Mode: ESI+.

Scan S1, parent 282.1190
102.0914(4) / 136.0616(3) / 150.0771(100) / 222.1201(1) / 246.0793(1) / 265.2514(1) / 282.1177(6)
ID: Ion formula C11H16N5O4+; adduct and structure open. RT 1.0 min. CE 25.
Peaks: 102.0914 = C5H12NO+; 282.1177 = C11H16N5O4+ (precursor)

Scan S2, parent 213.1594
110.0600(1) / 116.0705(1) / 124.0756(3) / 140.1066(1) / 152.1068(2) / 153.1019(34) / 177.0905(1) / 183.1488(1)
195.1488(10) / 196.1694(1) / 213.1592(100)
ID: Ion formula C11H21N2O2+; adduct and structure open. RT 1.0 min. CE 25.
Peaks: 124.0756 = C7H10NO+ (loss of C4H11NO); 152.1068 = C9H14NO+ (loss of C2H7NO); 153.1019 = C8H13N2O+ (loss of C3H8O); 195.1488 = C11H19N2O+ (loss of H2O); 213.1592 = C11H21N2O2+ (precursor)

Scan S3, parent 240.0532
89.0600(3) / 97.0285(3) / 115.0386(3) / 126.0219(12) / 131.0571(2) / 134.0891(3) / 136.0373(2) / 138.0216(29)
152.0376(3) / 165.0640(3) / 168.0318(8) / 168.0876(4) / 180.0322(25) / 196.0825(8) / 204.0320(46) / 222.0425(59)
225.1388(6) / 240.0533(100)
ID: Ion formula C7H14NO6S+; adduct and structure open. RT 1.0 min. CE 25.
Structure candidates for C7H15NO7S [M+H-H2O]+, most likely first: O=CC(O)C(O)C(O)CNCCS(=O)(=O)O (in silico): 0.22; none of these: 0.78
Peaks: 89.0600 = C4H9O2+; 97.0285 = C5H5O2+; 115.0386 = C5H7O3+; 126.0219 = C2H8NO3S+; 138.0216 = C3H8NO3S+; 152.0376 = C4H10NO3S+ (loss of C3H4O3); 168.0876 = C5H14NO5+ (loss of C2OS); 180.0322 = C5H10NO4S+ (loss of C2H4O2); 196.0825 = C6H14NO6+ (loss of CS); 204.0320 = C7H10NO4S+ (loss of 2 H2O); 222.0425 = C7H12NO5S+ (loss of H2O); 240.0533 = C7H14NO6S+ (precursor)

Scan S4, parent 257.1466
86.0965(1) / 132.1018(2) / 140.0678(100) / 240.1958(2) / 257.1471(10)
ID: Ion formula C10H22N2NaO4+; adduct and structure open. Another ion of the same compound would help confirm this. RT 1.0 min. CE 25.
Peaks: 140.0678 = C5H11NNaO2+; 257.1471 = C10H22N2NaO4+ (precursor)

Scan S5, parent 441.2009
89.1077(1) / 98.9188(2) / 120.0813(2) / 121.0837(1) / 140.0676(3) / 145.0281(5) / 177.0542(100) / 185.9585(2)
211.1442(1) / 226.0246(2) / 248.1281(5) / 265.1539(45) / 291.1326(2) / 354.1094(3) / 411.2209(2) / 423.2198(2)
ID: Diferuloyl putrescine, COc1cc(C=CC(=O)NCCCCNC(=O)C=Cc2ccc(O)c(OC)c2)ccc1O; C24H28N2O6, [M+H]+. No standard was run. RT 1.0 min. CE 25.
Structure candidates for C24H28N2O6 [M+H]+, most likely first: Diferuloyl putrescine, COc1cc(C=CC(=O)NCCCCNC(=O)C=Cc2ccc(O)c(OC)c2)ccc1O: 0.93; none of these: 0.07
Peaks: 145.0281 = C9H5O2+; 177.0542 = C10H9O3+ feruloyl acylium; 248.1281 = C14H18NO3+ from *CCCCNC(=O)C=Cc1ccc(O)c(OC)c1

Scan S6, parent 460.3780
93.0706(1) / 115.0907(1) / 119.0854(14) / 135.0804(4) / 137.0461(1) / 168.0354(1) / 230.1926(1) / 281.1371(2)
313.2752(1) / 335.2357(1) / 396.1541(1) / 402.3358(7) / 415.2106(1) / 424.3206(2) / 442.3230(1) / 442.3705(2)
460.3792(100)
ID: Ion formula C29H50NO3+; adduct and structure open. RT 1.1 min. CE 25.
Peaks: 93.0706 = C7H9+; 119.0854 = C9H11+; 135.0804 = C9H11O+; 313.2752 = C19H37O3+; 402.3358 = C26H44NO2+ (loss of C3H6O); 442.3705 = C29H48NO2+ (loss of H2O); 460.3792 = C29H50NO3+ (precursor)

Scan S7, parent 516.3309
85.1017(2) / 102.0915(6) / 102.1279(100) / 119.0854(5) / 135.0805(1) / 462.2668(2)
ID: Precursor ion composition C30H46NO6+; no structure assigned. RT 1.2 min. CE 25.
Peaks: 102.0915 = C5H12NO+; 102.1279 = C6H16N+; 119.0854 = C9H11+

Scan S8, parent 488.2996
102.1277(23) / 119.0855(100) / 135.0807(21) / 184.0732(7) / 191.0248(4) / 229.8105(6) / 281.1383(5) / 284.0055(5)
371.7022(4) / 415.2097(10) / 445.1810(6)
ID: Ion formula C28H42NO6+; adduct and structure open. RT 1.2 min. CE 25.
Peaks: 102.1277 = C6H16N+; 119.0855 = C9H11+; 135.0807 = C9H11O+; 281.1383 = C15H21O5+

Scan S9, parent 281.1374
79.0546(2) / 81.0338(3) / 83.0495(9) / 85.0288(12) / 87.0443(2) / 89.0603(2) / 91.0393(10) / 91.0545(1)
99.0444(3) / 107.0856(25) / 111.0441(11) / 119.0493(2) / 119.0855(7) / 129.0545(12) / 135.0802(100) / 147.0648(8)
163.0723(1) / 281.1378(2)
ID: Ion formula C15H21O5+; adduct and structure open. RT 1.2 min. CE 25.
Structure candidates for C15H22O6 [M+H-H2O]+, most likely first: Cc1ccc(C2OC(CO)C(O)C(C(O)CO)O2)cc1C: 0.09; Cc1ccc(C2OCC(O)C(C(O)C(O)CO)O2)c(C)c1: 0.05; none of these: 0.86
Peaks: 83.0495 = C5H7O+; 85.0288 = C4H5O2+; 91.0393 = C3H7O3+; 107.0856 = C8H11+; 111.0441 = C6H7O2+; 119.0855 = C9H11+; 129.0545 = C6H9O3+; 135.0802 = C9H11O+; 147.0648 = C6H11O4+; 281.1378 = C15H21O5+ (precursor)

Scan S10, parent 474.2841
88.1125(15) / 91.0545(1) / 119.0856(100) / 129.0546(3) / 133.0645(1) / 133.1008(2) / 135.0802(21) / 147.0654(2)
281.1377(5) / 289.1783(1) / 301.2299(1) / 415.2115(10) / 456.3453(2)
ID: Ion formula C27H40NO6+; adduct and structure open. RT 1.2 min. CE 25.
Peaks: 88.1125 = C5H14N+; 119.0856 = C9H11+; 135.0802 = C9H11O+; 281.1377 = C15H21O5+; 415.2115 = C24H31O6+ (loss of C3H9N)

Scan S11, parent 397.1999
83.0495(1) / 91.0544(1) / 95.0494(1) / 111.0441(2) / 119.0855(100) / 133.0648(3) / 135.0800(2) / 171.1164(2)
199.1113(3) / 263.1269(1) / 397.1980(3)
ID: Ion formula C24H29O5+; adduct and structure open. RT 1.2 min. CE 25.
Peaks: 119.0855 = C9H11+; 397.1980 = C24H29O5+ (precursor)

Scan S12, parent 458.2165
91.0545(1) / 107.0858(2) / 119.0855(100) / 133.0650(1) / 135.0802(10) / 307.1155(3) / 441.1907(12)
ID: Best ion formula, uncertain: C25H32NO7+. RT 1.2 min. CE 25.
Peaks: 119.0855 = C9H11+; 135.0802 = C9H11O+; 441.1907 = C25H29O7+ (loss of NH3)

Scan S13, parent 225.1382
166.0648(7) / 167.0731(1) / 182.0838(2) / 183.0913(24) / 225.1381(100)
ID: Likely formula C15H16N2 ([M+H]+, ion C15H17N2+). RT 1.2 min. CE 25.
Peaks: 166.0648 = C12H8N+ (loss of C3H9N); 183.0913 = C12H11N2+ (loss of C3H6); 225.1381 = C15H17N2+ (precursor)

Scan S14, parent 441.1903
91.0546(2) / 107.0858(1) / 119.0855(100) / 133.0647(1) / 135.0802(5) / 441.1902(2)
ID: Best ion formula, uncertain: C25H29O7+. Another ion of the same compound would help confirm this. RT 1.2 min. CE 25.
Peaks: 119.0855 = C9H11+; 135.0802 = C9H11O+; 441.1902 = C25H29O7+ (precursor)

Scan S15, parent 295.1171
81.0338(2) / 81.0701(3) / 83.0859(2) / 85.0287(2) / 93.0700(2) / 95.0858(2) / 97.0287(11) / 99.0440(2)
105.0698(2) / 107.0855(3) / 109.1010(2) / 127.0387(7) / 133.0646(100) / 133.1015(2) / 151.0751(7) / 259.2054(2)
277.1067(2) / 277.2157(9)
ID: Ion formula C15H19O6+; adduct and structure open. RT 1.3 min. CE 25.
Peaks: 97.0287 = C5H5O2+; 127.0387 = C6H7O3+; 133.0646 = C9H9O+; 151.0751 = C9H11O2+

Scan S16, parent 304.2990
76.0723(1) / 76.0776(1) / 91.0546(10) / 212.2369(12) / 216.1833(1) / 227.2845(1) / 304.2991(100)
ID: Ion formula C21H38N+; adduct and structure open. Class: Benzene and substituted derivatives. RT 1.3 min. CE 25.
Peaks: 91.0546 = C7H7+; 212.2369 = C14H30N+ (loss of C7H8); 304.2991 = C21H38N+ (precursor)

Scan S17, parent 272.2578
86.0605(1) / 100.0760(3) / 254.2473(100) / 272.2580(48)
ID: Likely formula C16H33NO2 ([M+H]+, ion C16H34NO2+). RT 1.4 min. CE 25.
Peaks: 254.2473 = C16H32NO+ (loss of H2O); 272.2580 = C16H34NO2+ (precursor)

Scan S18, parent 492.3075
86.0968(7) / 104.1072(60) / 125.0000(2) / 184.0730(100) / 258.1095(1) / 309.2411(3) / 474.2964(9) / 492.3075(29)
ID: Fragments are those of a lysophosphatidylcholine. Mass fits LPC 16:2, C24H46NO7P, as [M+H]+. RT 1.4 min. CE 25.
Peaks: 86.0968 = C5H12N+; 104.1072 = C5H14NO+; 184.0730 = C5H15NO4P+; 492.3075 = C24H47NO7P+ (precursor)

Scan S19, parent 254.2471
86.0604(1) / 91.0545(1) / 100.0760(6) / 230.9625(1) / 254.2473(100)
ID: Ion formula C16H32NO+; adduct and structure open. RT 1.4 min. CE 25.
Peaks: 86.0604 = C4H8NO+; 91.0545 = C7H7+; 100.0760 = C5H10NO+; 254.2473 = C16H32NO+ (precursor)

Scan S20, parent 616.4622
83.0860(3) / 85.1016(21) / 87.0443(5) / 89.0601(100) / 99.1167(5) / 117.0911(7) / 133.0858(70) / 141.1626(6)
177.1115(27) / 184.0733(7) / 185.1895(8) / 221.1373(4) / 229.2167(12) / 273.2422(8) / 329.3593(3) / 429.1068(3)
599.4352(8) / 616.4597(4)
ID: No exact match. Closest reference: Polidocanol, CCCCCCCCCCCCOCCOCCOCCOCCOCCOCCOCCOCCOCCO ([M+NH4]+ 600.4681), shifted by +15.9949 (+O). Formula C30H62O11, [M+NH4]+. Suggests an extra oxygen (hydroxylated or oxidized form). The formula is firmer than the structure. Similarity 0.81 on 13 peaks. RT 1.5 min. CE 25.
Peaks: 83.0860 = C6H11+; 85.1016 = C6H13+; 87.0443 = C4H7O2+; 89.0601 = C4H9O2+; 99.1167 = C7H15+; 117.0911 = C6H13O2+; 133.0858 = C6H13O3+; 185.1895 = C12H25O+; 229.2167 = C14H29O2+; 273.2422 = C16H33O3+; 599.4352 = C30H63O11+ (loss of NH3); 616.4597 = C30H66NO11+ (precursor)

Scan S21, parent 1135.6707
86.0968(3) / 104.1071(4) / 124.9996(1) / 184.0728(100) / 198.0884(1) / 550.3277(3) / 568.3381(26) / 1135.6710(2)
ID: Ion formula C60H101N2O14P2+; adduct and structure open. RT 1.5 min. CE 25.
Peaks: 104.1071 = C5H14NO+; 184.0728 = C5H15NO4P+; 1135.6710 = C60H101N2O14P2+ (precursor)

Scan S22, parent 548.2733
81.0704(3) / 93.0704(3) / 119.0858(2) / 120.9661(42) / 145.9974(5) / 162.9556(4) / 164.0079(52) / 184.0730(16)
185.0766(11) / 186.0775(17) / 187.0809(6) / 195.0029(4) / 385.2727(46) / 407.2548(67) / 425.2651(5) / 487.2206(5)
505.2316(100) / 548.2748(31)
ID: Ion formula C27H44NNaO7P+; adduct and structure open. Class: Glycerophospholipids. RT 1.5 min. CE 25.
Peaks: 145.9974 = C2H6NNaO3P+; 164.0079 = C2H8NNaO4P+; 186.0775 = C8H12NO4+; 505.2316 = C25H39NaO7P+ (loss of C2H5N); 548.2748 = C27H44NNaO7P+ (precursor)

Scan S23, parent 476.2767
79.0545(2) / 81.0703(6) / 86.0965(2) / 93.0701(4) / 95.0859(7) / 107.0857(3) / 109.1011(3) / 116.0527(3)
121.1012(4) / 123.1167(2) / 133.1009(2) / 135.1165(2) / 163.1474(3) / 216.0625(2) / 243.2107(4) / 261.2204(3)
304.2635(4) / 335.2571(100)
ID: Fragments are those of a lysophosphatidylethanolamine. Mass fits LPE 18:3, C23H42NO7P, as [M+H]+. RT 1.5 min. CE 25.
Peaks: 81.0703 = C6H9+; 93.0701 = C7H9+; 95.0859 = C7H11+; 243.2107 = C18H27+; 304.2635 = C20H34NO+

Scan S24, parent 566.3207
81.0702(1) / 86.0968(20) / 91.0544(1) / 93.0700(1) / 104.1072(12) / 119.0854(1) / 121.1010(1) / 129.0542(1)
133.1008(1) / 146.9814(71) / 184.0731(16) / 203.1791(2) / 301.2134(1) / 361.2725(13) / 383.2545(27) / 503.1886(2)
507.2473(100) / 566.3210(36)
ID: Ion formula C28H50NNaO7P+; adduct and structure open. Class: Glycerophospholipids. RT 1.6 min. CE 25.
Peaks: 86.0968 = C5H12N+; 104.1072 = C5H14NO+; 146.9814 = C2H5NaO4P+; 361.2725 = C21H38NaO3+; 507.2473 = C25H41NaO7P+ (loss of C3H9N); 566.3210 = C28H50NNaO7P+ (precursor)

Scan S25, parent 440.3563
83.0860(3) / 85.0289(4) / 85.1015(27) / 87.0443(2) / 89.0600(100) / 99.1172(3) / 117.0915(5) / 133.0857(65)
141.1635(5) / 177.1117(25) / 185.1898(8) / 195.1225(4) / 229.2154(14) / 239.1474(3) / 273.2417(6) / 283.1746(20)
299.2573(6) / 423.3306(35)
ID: Likely formula C22H46O7 ([M+NH4]+, ion C22H50NO7+). Class: Organooxygen compounds. RT 1.6 min. CE 25.
Structure candidates for C22H46O7 [M+NH4]+, most likely first: CCCCCCCCCCOCCOCCOCCOCCOCCOCCO: 0.45; CC(C)CCCCCCCOCCOCCOCCOCCOCCOCCO: 0.06; none of these: 0.49
Peaks: 85.1015 = C6H13+; 89.0600 = C4H9O2+; 117.0915 = C6H13O2+; 133.0857 = C6H13O3+; 141.1635 = C10H21+; 177.1117 = C8H17O4+; 185.1898 = C12H25O+; 283.1746 = C12H27O7+; 423.3306 = C22H47O7+ (loss of NH3)

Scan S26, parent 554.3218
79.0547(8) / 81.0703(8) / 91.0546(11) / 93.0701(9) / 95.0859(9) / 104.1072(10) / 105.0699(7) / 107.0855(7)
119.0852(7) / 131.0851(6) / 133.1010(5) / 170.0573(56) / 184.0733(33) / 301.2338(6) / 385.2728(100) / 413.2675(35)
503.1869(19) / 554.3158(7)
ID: [M+H]+ of LPC 21:6, C29H48NO7P (rule-based lipid annotation). The chain is known only by its carbons and double bonds. RT 1.6 min. CE 25.
Peaks: 79.0547 = C6H7+; 81.0703 = C6H9+; 91.0546 = C7H7+; 93.0701 = C7H9+; 95.0859 = C7H11+; 104.1072 = C5H14NO+; 105.0699 = C8H9+; 107.0855 = C8H11+; 119.0852 = C9H11+; 131.0851 = C10H11+; 133.1010 = C10H13+; 170.0573 = C4H13NO4P+; 184.0733 = C5H15NO4P+; 413.2675 = C19H42O7P+

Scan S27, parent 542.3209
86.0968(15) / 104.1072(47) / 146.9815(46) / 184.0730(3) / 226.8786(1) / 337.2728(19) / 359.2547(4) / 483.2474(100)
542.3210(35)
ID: Likely formula C26H50NO7P ([M+Na]+, ion C26H50NNaO7P+). Class: Glycerophospholipids. RT 1.8 min. CE 25.
Peaks: 86.0968 = C5H12N+; 104.1072 = C5H14NO+; 146.9815 = C2H5NaO4P+; 337.2728 = C19H38NaO3+; 483.2474 = C23H41NaO7P+ (loss of C3H9N); 542.3210 = C26H50NNaO7P+ (precursor)

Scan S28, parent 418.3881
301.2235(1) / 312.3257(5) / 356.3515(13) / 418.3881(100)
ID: Ion formula C24H52NO4+; adduct and structure open. RT 1.8 min. CE 25.
Peaks: 312.3257 = C20H42NO+; 356.3515 = C22H46NO2+ (loss of C2H6O2); 418.3881 = C24H52NO4+ (precursor)

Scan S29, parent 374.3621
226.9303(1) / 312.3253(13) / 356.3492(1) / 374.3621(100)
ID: Ion formula C22H48NO3+; adduct and structure open. RT 1.8 min. CE 25.
Structure candidates, most likely first: 2-[hexadecyl-[2-(2-hydroxyethoxy)ethyl]amino]ethanol, CCCCCCCCCCCCCCCCN(CCO)CCOCCO as [M+H]+: 0.07; hexadecyl-tris(2-hydroxyethyl)azanium, CCCCCCCCCCCCCCCC[N+](CCO)(CCO)CCO as [M]+: 0.04; hydroxy-bis(2-hydroxyethyl)-octadecylazanium, CCCCCCCCCCCCCCCCCC[N+](O)(CCO)CCO as [M]+: 0.04; N,N-bis(3-hydroxypropyl)hexadecan-1-amine oxide, CCCCCCCCCCCCCCCC[N+]([O-])(CCCO)CCCO as [M+H]+: 0.03; none of these: 0.82
Peaks: 312.3253 = C20H42NO+ (loss of C2H6O2); 374.3621 = C22H48NO3+ (precursor)

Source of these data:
Species: Mus musculus
Acquired on: Thermo Q Exactive Plus Orbitrap
Time: 3 h NAC
Material: liver
Genotype: wild type
Treatment: 24 h fasting then N-acetylcysteine
Method: positive mode, reversed phase C18
Sample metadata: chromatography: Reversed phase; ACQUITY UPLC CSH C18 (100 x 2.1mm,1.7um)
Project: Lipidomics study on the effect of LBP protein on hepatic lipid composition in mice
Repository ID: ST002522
